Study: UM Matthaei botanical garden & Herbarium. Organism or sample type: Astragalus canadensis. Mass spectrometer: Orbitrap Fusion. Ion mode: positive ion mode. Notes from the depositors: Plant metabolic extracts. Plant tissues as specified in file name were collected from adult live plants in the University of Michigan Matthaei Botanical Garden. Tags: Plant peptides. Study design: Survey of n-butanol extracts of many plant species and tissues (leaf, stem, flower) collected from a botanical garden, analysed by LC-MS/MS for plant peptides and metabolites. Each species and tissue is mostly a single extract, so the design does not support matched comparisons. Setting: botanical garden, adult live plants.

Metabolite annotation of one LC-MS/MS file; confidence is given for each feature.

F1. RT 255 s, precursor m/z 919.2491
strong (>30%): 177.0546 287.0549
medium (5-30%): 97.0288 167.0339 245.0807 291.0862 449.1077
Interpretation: Ion formula C42H47O23+; adduct and structure open. Likely class: Flavonoids.
Annotated peaks: m/z 97.0288 C5H5O2+; m/z 167.0339 C8H7O4+; m/z 177.0546 C10H9O3+; m/z 245.0807 C14H13O4+; m/z 287.0549 C15H11O6+; m/z 291.0862 C15H15O6+; m/z 449.1077 C21H21O11+

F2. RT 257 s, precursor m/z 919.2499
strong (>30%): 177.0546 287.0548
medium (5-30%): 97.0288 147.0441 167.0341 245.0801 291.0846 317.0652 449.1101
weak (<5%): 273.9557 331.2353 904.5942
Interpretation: Ion formula C42H47O23+; adduct and structure open. Likely class: Flavonoids.
Annotated peaks: m/z 97.0288 C5H5O2+; m/z 147.0441 C9H7O2+; m/z 167.0341 C8H7O4+; m/z 177.0546 C10H9O3+; m/z 287.0548 C15H11O6+; m/z 317.0652 C16H13O7+; m/z 449.1101 C21H21O11+

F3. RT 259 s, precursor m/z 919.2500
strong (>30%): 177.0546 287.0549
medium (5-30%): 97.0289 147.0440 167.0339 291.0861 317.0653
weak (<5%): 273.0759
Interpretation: Ion formula C42H47O23+; adduct and structure open. Likely class: Flavonoids.
Annotated peaks: m/z 97.0289 C5H5O2+; m/z 147.0440 C9H7O2+; m/z 167.0339 C8H7O4+; m/z 177.0546 C10H9O3+; m/z 273.0759 C15H13O5+; m/z 287.0549 C15H11O6+; m/z 291.0861 C15H15O6+; m/z 317.0653 C16H13O7+

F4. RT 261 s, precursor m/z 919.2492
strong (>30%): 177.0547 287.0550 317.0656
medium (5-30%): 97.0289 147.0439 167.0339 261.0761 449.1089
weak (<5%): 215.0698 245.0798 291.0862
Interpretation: Ion formula C42H47O23+; adduct and structure open. Likely class: Flavonoids.
Annotated peaks: m/z 97.0289 C5H5O2+; m/z 147.0439 C9H7O2+; m/z 167.0339 C8H7O4+; m/z 177.0547 C10H9O3+; m/z 215.0698 C13H11O3+; m/z 261.0761 C14H13O5+; m/z 287.0550 C15H11O6+; m/z 291.0862 C15H15O6+; m/z 317.0656 C16H13O7+; m/z 449.1089 C21H21O11+

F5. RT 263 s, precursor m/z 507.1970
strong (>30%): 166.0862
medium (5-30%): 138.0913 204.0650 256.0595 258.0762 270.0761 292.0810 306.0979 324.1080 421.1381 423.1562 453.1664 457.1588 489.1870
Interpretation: Unknown.

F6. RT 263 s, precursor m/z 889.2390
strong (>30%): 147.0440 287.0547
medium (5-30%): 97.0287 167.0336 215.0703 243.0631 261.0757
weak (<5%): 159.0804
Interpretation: Ion formula C41H45O22+; adduct and structure open. Likely class: Flavonoids.
Annotated peaks: m/z 97.0287 C5H5O2+; m/z 147.0440 C9H7O2+; m/z 159.0804 C11H11O+; m/z 167.0336 C8H7O4+; m/z 215.0703 C13H11O3+; m/z 261.0757 C14H13O5+; m/z 287.0547 C15H11O6+

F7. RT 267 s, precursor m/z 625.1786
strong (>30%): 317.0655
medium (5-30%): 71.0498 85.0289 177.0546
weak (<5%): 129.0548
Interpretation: Ion formula C28H33O16+; adduct and structure open. Likely class: Flavonoids.
Annotated peaks: m/z 71.0498 C4H7O+; m/z 85.0289 C4H5O2+; m/z 129.0548 C6H9O3+; m/z 177.0546 C10H9O3+; m/z 317.0655 C16H13O7+

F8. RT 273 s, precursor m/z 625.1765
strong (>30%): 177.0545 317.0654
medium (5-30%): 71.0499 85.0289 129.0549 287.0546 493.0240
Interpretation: Ion formula C28H33O16+; adduct and structure open. Likely class: Flavonoids.
Annotated peaks: m/z 71.0499 C4H7O+; m/z 85.0289 C4H5O2+; m/z 129.0549 C6H9O3+; m/z 177.0545 C10H9O3+; m/z 287.0546 C15H11O6+; m/z 317.0654 C16H13O7+

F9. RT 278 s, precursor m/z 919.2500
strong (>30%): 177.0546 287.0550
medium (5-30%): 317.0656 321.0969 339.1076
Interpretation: Ion formula C42H47O23+; adduct and structure open. Likely class: Flavonoids.
Annotated peaks: m/z 177.0546 C10H9O3+; m/z 287.0550 C15H11O6+; m/z 317.0656 C16H13O7+; m/z 321.0969 C16H17O7+; m/z 339.1076 C16H19O8+

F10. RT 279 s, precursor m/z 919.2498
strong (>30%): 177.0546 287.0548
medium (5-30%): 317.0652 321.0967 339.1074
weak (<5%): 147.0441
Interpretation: Ion formula C42H47O23+; adduct and structure open. Likely class: Flavonoids.
Annotated peaks: m/z 147.0441 C9H7O2+; m/z 177.0546 C10H9O3+; m/z 287.0548 C15H11O6+; m/z 317.0652 C16H13O7+; m/z 321.0967 C16H17O7+; m/z 339.1074 C16H19O8+

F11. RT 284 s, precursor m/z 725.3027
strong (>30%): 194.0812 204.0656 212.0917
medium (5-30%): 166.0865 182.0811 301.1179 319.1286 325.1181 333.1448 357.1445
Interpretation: Unknown.

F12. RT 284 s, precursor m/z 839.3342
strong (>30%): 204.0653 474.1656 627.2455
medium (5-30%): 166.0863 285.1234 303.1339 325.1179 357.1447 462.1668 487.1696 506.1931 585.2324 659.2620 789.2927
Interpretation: C41H51N4O15+; most likely C41H50N4O15 as [M+H]+. No structure assigned. Likely class: Tetrapyrroles and derivatives.
Annotated peaks: m/z 166.0863 C9H12NO2+; m/z 204.0653 C11H10NO3+; m/z 285.1234 C16H17N2O3+; m/z 303.1339 C16H19N2O4+; m/z 325.1179 C18H17N2O4+; m/z 357.1447 C19H21N2O5+; m/z 462.1668 C25H24N3O6+; m/z 474.1656 C26H24N3O6+; m/z 506.1931 C27H28N3O7+; m/z 659.2620 C36H39N2O10+
Chance of each structure for C41H50N4O15 [M+H]+: Ep-PxB-2, COC(=O)C1C(=O)c2c([nH]c(Cc3[nH]c(C=O)c(C)c3CCOC3OC(CO)C(O)C(O)C3O)c2C)C1c1[nH]c(C=C2NC(=O)C(C(O)CO)=C2C)c(C)c1CCC(=O)O (30%); something else (70%)

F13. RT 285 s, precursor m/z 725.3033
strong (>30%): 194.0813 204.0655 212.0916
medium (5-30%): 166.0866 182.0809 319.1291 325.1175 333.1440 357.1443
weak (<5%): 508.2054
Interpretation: Not annotated.

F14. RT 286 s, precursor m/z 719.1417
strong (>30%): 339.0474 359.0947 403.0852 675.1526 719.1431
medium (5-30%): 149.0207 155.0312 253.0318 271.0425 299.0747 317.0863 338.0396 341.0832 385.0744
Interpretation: C30H32NaO19+; most likely C30H32O19 as [M+Na]+. No structure assigned. Likely class: Flavonoids.
Annotated peaks: m/z 149.0207 C6H6NaO3+; m/z 155.0312 C5H8NaO4+; m/z 253.0318 C9H10NaO7+; m/z 271.0425 C9H12NaO8+; m/z 299.0747 C11H16NaO8+; m/z 338.0396 C16H11NaO7+•; m/z 339.0474 C16H12NaO7+; m/z 341.0832 C22H13O4+; m/z 359.0947 C13H20NaO10+; m/z 385.0744 C14H18NaO11+; m/z 403.0852 C14H20NaO12+; m/z 675.1526 C29H32NaO17+ (CO2 lost); m/z 719.1431 C30H32NaO19+ (precursor)

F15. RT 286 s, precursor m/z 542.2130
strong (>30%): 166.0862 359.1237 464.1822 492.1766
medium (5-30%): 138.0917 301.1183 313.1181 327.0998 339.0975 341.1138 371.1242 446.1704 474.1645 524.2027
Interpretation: C27H32N3O9+; most likely C27H31N3O9 as [M+H]+. No structure assigned.
Annotated peaks: m/z 138.0917 C8H12NO+; m/z 166.0862 C9H12NO2+; m/z 301.1183 C16H17N2O4+; m/z 313.1181 C17H17N2O4+; m/z 327.0998 C17H15N2O5+; m/z 339.0975 C18H15N2O5+; m/z 341.1138 C18H17N2O5+; m/z 359.1237 C18H19N2O6+; m/z 371.1242 C19H19N2O6+; m/z 446.1704 C25H24N3O5+ (C2H8O4 lost); m/z 464.1822 C25H26N3O6+ (C2H6O3 lost); m/z 492.1766 C26H26N3O7+ (CH6O2 lost); m/z 524.2027 C27H30N3O8+ (H2O lost)

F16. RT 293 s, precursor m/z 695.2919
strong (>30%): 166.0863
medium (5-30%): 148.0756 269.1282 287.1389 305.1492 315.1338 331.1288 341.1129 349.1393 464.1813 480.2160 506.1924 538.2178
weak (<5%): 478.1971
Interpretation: C35H43N4O11+; most likely C35H42N4O11 as [M+H]+. No structure assigned. Likely class: Tetrapyrroles and derivatives.
Annotated peaks: m/z 148.0756 C9H10NO+; m/z 166.0863 C9H12NO2+; m/z 269.1282 C16H17N2O2+; m/z 287.1389 C16H19N2O3+; m/z 305.1492 C16H21N2O4+; m/z 315.1338 C17H19N2O4+; m/z 331.1288 C17H19N2O5+; m/z 341.1129 C18H17N2O5+; m/z 349.1393 C17H21N2O6+; m/z 464.1813 C25H26N3O6+; m/z 478.1971 C26H28N3O6+; m/z 506.1924 C27H28N3O7+

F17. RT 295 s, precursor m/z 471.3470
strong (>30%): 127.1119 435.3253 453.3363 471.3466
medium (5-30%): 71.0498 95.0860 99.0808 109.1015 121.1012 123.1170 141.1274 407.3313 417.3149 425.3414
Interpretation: Ion formula C30H47O4+; adduct and structure open.
Annotated peaks: m/z 71.0498 C4H7O+; m/z 95.0860 C7H11+; m/z 99.0808 C6H11O+; m/z 109.1015 C8H13+; m/z 121.1012 C9H13+; m/z 127.1119 C8H15O+; m/z 141.1274 C9H17O+; m/z 407.3313 C29H43O+ (CH2O2 + H2O lost); m/z 417.3149 C30H41O+ (3 H2O lost); m/z 425.3414 C29H45O2+ (CH2O2 lost); m/z 435.3253 C30H43O2+ (2 H2O lost); m/z 453.3363 C30H45O3+ (H2O lost); m/z 471.3466 C30H47O4+ (precursor)

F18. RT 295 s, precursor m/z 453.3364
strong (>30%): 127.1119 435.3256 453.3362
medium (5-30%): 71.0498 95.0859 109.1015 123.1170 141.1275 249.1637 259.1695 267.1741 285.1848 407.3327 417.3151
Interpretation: Ion formula C30H45O3+; adduct and structure open. Likely class: Steroids and steroid derivatives.
Annotated peaks: m/z 71.0498 C4H7O+; m/z 95.0859 C7H11+; m/z 109.1015 C8H13+; m/z 127.1119 C8H15O+; m/z 141.1275 C9H17O+; m/z 249.1637 C19H21+; m/z 259.1695 C17H23O2+; m/z 267.1741 C19H23O+; m/z 285.1848 C19H25O2+; m/z 407.3327 C29H43O+ (CH2O2 lost); m/z 417.3151 C30H41O+ (2 H2O lost); m/z 435.3256 C30H43O2+ (H2O lost); m/z 453.3362 C30H45O3+ (precursor)

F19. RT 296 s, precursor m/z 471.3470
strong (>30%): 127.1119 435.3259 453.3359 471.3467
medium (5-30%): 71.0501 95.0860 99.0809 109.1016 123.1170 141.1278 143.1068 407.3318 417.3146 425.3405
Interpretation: Ion formula C30H47O4+; adduct and structure open.
Annotated peaks: m/z 71.0501 C4H7O+; m/z 95.0860 C7H11+; m/z 99.0809 C6H11O+; m/z 109.1016 C8H13+; m/z 127.1119 C8H15O+; m/z 141.1278 C9H17O+; m/z 143.1068 C8H15O2+; m/z 407.3318 C29H43O+ (CH2O2 + H2O lost); m/z 417.3146 C30H41O+ (3 H2O lost); m/z 425.3405 C29H45O2+ (CH2O2 lost); m/z 435.3259 C30H43O2+ (2 H2O lost); m/z 453.3359 C30H45O3+ (H2O lost); m/z 471.3467 C30H47O4+ (precursor)

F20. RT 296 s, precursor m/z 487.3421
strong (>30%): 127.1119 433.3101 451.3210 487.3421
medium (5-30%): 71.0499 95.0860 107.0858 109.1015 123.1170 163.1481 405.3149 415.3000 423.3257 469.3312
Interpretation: Ion formula C30H47O5+; adduct and structure open.
Annotated peaks: m/z 71.0499 C4H7O+; m/z 95.0860 C7H11+; m/z 107.0858 C8H11+; m/z 109.1015 C8H13+; m/z 127.1119 C8H15O+; m/z 163.1481 C12H19+; m/z 405.3149 C29H41O+ (CH6O4 lost); m/z 415.3000 C30H39O+ (H8O4 lost); m/z 423.3257 C29H43O2+ (CH2O2 + H2O lost); m/z 433.3101 C30H41O2+ (3 H2O lost); m/z 451.3210 C30H43O3+ (2 H2O lost); m/z 469.3312 C30H45O4+ (H2O lost); m/z 487.3421 C30H47O5+ (precursor)

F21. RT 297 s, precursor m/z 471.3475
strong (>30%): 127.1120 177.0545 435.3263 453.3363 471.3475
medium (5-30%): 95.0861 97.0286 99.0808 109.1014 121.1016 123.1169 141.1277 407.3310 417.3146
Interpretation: Ion formula C30H47O4+; adduct and structure open.
Annotated peaks: m/z 95.0861 C7H11+; m/z 97.0286 C5H5O2+; m/z 99.0808 C6H11O+; m/z 109.1014 C8H13+; m/z 121.1016 C9H13+; m/z 127.1120 C8H15O+; m/z 141.1277 C9H17O+; m/z 177.0545 C10H9O3+; m/z 407.3310 C29H43O+ (CH2O2 + H2O lost); m/z 417.3146 C30H41O+ (3 H2O lost); m/z 435.3263 C30H43O2+ (2 H2O lost); m/z 453.3363 C30H45O3+ (H2O lost); m/z 471.3475 C30H47O4+ (precursor)

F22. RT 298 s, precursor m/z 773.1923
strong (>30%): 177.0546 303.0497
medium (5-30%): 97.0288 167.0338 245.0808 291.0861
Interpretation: Ion formula C36H37O19+; adduct and structure open. Likely class: Flavonoids.
Annotated peaks: m/z 97.0288 C5H5O2+; m/z 167.0338 C8H7O4+; m/z 177.0546 C10H9O3+; m/z 245.0808 C14H13O4+; m/z 291.0861 C15H15O6+; m/z 303.0497 C15H11O7+

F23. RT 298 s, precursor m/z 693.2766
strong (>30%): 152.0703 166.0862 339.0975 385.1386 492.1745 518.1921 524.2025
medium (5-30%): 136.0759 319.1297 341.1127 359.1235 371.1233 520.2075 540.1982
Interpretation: C35H41N4O11+; most likely C35H40N4O11 as [M+H]+. No structure assigned. Likely class: Tetrapyrroles and derivatives.
Annotated peaks: m/z 136.0759 C8H10NO+; m/z 152.0703 C8H10NO2+; m/z 166.0862 C9H12NO2+; m/z 319.1297 C16H19N2O5+; m/z 339.0975 C18H15N2O5+; m/z 341.1127 C18H17N2O5+; m/z 359.1235 C18H19N2O6+; m/z 371.1233 C19H19N2O6+; m/z 492.1745 C23H28N2O10+•; m/z 518.1921 C28H28N3O7+; m/z 520.2075 C28H30N3O7+; m/z 524.2025 C27H30N3O8+; m/z 540.1982 C27H30N3O9+

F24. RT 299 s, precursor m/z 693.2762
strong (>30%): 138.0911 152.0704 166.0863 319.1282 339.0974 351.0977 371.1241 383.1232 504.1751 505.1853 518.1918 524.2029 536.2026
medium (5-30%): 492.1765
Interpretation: C35H41N4O11+; most likely C35H40N4O11 as [M+H]+. No structure assigned. Likely class: Tetrapyrroles and derivatives.
Annotated peaks: m/z 138.0911 C8H12NO+; m/z 152.0704 C8H10NO2+; m/z 166.0863 C9H12NO2+; m/z 319.1282 C16H19N2O5+; m/z 339.0974 C18H15N2O5+; m/z 351.0977 C19H15N2O5+; m/z 371.1241 C19H19N2O6+; m/z 383.1232 C20H19N2O6+; m/z 492.1765 C26H26N3O7+; m/z 504.1751 C24H28N2O10+•; m/z 518.1918 C28H28N3O7+; m/z 524.2029 C27H30N3O8+; m/z 536.2026 C28H30N3O8+

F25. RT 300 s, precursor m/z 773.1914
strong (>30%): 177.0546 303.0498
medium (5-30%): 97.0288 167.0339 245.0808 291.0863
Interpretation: Ion formula C36H37O19+; adduct and structure open. Likely class: Flavonoids.
Annotated peaks: m/z 97.0288 C5H5O2+; m/z 167.0339 C8H7O4+; m/z 177.0546 C10H9O3+; m/z 245.0808 C14H13O4+; m/z 291.0863 C15H15O6+; m/z 303.0498 C15H11O7+

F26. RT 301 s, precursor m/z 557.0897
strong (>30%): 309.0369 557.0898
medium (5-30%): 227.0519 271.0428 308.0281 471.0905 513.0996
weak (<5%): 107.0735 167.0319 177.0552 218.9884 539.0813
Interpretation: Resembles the [M+Na]+ spectrum of Quercetin 3-O-malonylglucoside (O=C(O)CC(=O)OCC1OC(Oc2c(-c3ccc(O)c(O)c3)oc3cc(O)cc(O)c3c2=O)C(O)C(O)C1O, m/z 573.0851); the precursor differs by -O. 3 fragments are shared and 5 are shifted. Ion C24H22NaO14+, neutral C24H22O14. The scaffold is a hypothesis.
Annotated peaks: m/z 167.0319 C6H8NaO4+; m/z 271.0428 C9H12NaO8+; m/z 309.0369 C15H10NaO6+; m/z 471.0905 C21H20NaO11+ (C3H2O3 lost); m/z 513.0996 C23H22NaO12+ (CO2 lost); m/z 539.0813 C24H20NaO13+ (H2O lost); m/z 557.0898 C24H22NaO14+ (precursor)

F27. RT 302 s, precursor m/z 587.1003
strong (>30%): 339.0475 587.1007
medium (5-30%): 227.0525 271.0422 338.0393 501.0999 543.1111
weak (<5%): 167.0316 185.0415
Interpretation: Level 3: related to the [M+Na]+ ion of Quercetin 3-O-malonylglucoside, O=C(O)CC(=O)OCC1OC(Oc2c(-c3ccc(O)c(O)c3)oc3cc(O)cc(O)c3c2=O)C(O)C(O)C1O, with +CH2 (+14.0157 Da). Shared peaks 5, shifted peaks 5. Formula C25H24O15, [M+Na]+. The formula is firmer than the structure.
Annotated peaks: m/z 167.0316 C6H8NaO4+; m/z 227.0525 C8H12NaO6+; m/z 271.0422 C9H12NaO8+; m/z 338.0393 C16H11NaO7+•; m/z 339.0475 C16H12NaO7+; m/z 501.0999 C22H22NaO12+ (C3H2O3 lost); m/z 543.1111 C24H24NaO13+ (CO2 lost); m/z 587.1007 C25H24NaO15+ (precursor)

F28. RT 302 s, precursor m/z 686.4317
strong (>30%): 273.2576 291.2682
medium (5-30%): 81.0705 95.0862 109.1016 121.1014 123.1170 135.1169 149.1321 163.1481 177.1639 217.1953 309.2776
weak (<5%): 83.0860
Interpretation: C32H64NO14+; most likely C32H60O14 as [M+NH4]+. No structure assigned.
Annotated peaks: m/z 81.0705 C6H9+; m/z 83.0860 C6H11+; m/z 95.0862 C7H11+; m/z 109.1016 C8H13+; m/z 121.1014 C9H13+; m/z 135.1169 C10H15+; m/z 149.1321 C11H17+; m/z 163.1481 C12H19+; m/z 177.1639 C13H21+; m/z 217.1953 C16H25+; m/z 273.2576 C20H33+; m/z 291.2682 C20H35O+

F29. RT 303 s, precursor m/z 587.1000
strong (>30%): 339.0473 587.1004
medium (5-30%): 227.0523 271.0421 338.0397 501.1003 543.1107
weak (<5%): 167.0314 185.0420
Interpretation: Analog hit: Quercetin 3-O-malonylglucoside | O=C(O)CC(=O)OCC1OC(Oc2c(-c3ccc(O)c(O)c3)oc3cc(O)cc(O)c3c2=O)C(O)C(O)C1O | [M+Na]+ | delta +14.0157 | +CH2. 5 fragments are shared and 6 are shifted. Ion C25H24NaO15+, neutral C25H24O15. Reads as one more CH2 (methylated form or homolog). Treat the relationship as a lead only.
Annotated peaks: m/z 167.0314 C6H8NaO4+; m/z 185.0420 C6H10NaO5+; m/z 227.0523 C8H12NaO6+; m/z 271.0421 C9H12NaO8+; m/z 338.0397 C16H11NaO7+•; m/z 339.0473 C16H12NaO7+; m/z 501.1003 C22H22NaO12+ (C3H2O3 lost); m/z 543.1107 C24H24NaO13+ (CO2 lost); m/z 587.1004 C25H24NaO15+ (precursor)

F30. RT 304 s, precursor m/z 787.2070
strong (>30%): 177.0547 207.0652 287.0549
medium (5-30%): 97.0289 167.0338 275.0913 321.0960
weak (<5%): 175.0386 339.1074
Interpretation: Ion formula C37H39O19+; adduct and structure open. Likely class: Flavonoids.
Annotated peaks: m/z 97.0289 C5H5O2+; m/z 167.0338 C8H7O4+; m/z 175.0386 C10H7O3+; m/z 177.0547 C10H9O3+; m/z 207.0652 C11H11O4+; m/z 275.0913 C15H15O5+; m/z 287.0549 C15H11O6+; m/z 339.1074 C16H19O8+

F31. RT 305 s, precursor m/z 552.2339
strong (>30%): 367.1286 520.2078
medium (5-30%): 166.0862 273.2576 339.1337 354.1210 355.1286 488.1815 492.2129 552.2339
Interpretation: C29H34N3O8+; most likely C29H33N3O8 as [M+H]+. No structure assigned. Likely class: Tetrapyrroles and derivatives.
Annotated peaks: m/z 166.0862 C9H12NO2+; m/z 339.1337 C19H19N2O4+; m/z 354.1210 C16H20NO8+; m/z 355.1286 C19H19N2O5+; m/z 367.1286 C20H19N2O5+; m/z 488.1815 C27H26N3O6+ (C2H8O2 lost); m/z 492.2129 C27H30N3O6+ (C2H4O2 lost); m/z 520.2078 C28H30N3O7+ (CH4O lost); m/z 552.2339 C29H34N3O8+ (precursor)

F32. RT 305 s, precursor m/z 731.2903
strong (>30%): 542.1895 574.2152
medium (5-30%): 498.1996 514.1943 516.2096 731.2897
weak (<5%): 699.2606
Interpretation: No annotation.

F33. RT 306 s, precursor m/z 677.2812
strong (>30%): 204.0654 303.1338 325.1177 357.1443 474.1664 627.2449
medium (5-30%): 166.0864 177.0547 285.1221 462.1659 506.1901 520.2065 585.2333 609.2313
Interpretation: C35H41N4O10+; most likely C35H40N4O10 as [M+H]+. No structure assigned. Likely class: Tetrapyrroles and derivatives.
Annotated peaks: m/z 166.0864 C9H12NO2+; m/z 177.0547 C10H9O3+; m/z 204.0654 C11H10NO3+; m/z 285.1221 C13H19NO6+•; m/z 303.1338 C16H19N2O4+; m/z 325.1177 C18H17N2O4+; m/z 357.1443 C19H21N2O5+; m/z 462.1659 C25H24N3O6+; m/z 474.1664 C26H24N3O6+; m/z 506.1901 C24H30N2O10+•; m/z 609.2313 C31H35N3O10+•; m/z 627.2449 C34H35N4O8+ (CH6O2 lost)
